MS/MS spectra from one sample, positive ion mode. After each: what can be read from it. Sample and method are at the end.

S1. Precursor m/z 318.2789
'55.0532': 25 "C4H7+", '56.0467': 16, '69.0688': 51 "C5H9+", '82.0673': 17,
'91.0535': 100 "C7H7+", '94.0636': 14 "C6H8N+", '96.0805': 55 "C6H10N+", '97.0659': 12 "C6H9O+",
'97.0762': 14, '105.0719': 26, '133.0629': 12 "C9H9O+ (loss of C12H27N)", '134.0995': 20,
'146.1067': 10, '148.1156': 9, '154.1606': 24, '159.1019': 13,
'170.1884': 24 "C11H24N+ (loss of C10H12O)", '171.1903': 21, '186.1345': 18, '228.2154': 14,
'300.2716': 12, '301.2672': 15
Annotation: The ion is C21H36NO+. Confidence 0.97. Elutes at 131 s.

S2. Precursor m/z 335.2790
'55.0534': 9 "C4H7+", '57.0690': 100 "C4H9+", '58.0725': 5, '65.9995': 3,
'71.0844': 31 "C5H11+", '72.0903': 5, '85.1018': 12 "C6H13+", '89.0593': 19,
'90.0629': 4
Annotation: Likely formula C18H38O5 ([M+H]+, ion C18H39O5+). Likely class: Organooxygen compounds. Confidence 0.98. Elutes at 143 s.
Structure candidates for C18H38O5 [M+H]+, most likely first: 2-[2-[2-(2-decoxyethoxy)ethoxy]ethoxy]ethanol, CCCCCCCCCCOCCOCCOCCOCCO 0.46 | 2-[2-[2-[2-(3-methylnonoxy)ethoxy]ethoxy]ethoxy]ethanol, CCCCCCC(C)CCOCCOCCOCCOCCO 0.06 | other 0.48

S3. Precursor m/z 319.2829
'57.0687': 100 "C4H9+", '69.0704': 17 "C5H9+", '71.0821': 21, '73.0639': 15 "C4H9O+",
'82.9449': 23, '83.0481': 12 "C5H7O+", '85.1019': 27 "C6H13+", '86.0941': 8,
'89.0580': 73, '91.0572': 8, '95.0830': 9, '103.0234': 5,
'107.0668': 13, '134.0905': 13, '139.0539': 18, '151.0945': 16 "C6H15O4+ (loss of C12H24)",
'151.1090': 4, '207.1899': 3, '216.8738': 19, '273.1423': 5,
'302.1681': 3, '303.1366': 6
Annotation: Likely formula C18H38O4 ([M+H]+, ion C18H39O4+). Likely class: Organooxygen compounds. Confidence 0.95. Elutes at 159 s.
Structure candidates for C18H38O4 [M+H]+, most likely first: Triethylene Glycol Monododecyl Ether, CCCCCCCCCCCCOCCOCCOCCO 0.36 | 2-[2-[2-(2-methylundecoxy)ethoxy]ethoxy]ethanol, CCCCCCCCCC(C)COCCOCCOCCO 0.07 | 2-[2-[2-(7-methylundecoxy)ethoxy]ethoxy]ethanol, CCCCC(C)CCCCCCOCCOCCOCCO 0.05 | 2-[2-[2-(3-methylundecoxy)ethoxy]ethoxy]ethanol, CCCCCCCCC(C)CCOCCOCCOCCO 0.04 | 2-[2-[2-(2-ethyldecoxy)ethoxy]ethoxy]ethanol, CCCCCCCCC(CC)COCCOCCOCCO 0.04 | other 0.44

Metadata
Organism or sample type: Antarctic bacteria
Acquired on: Agilent QTOF
Preparation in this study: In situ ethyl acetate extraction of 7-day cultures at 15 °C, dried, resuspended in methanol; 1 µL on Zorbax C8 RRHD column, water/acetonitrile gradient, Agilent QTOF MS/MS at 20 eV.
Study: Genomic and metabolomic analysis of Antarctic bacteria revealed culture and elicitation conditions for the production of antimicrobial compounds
Keywords: Metabolome, Antarctic, Bacteria
MassIVE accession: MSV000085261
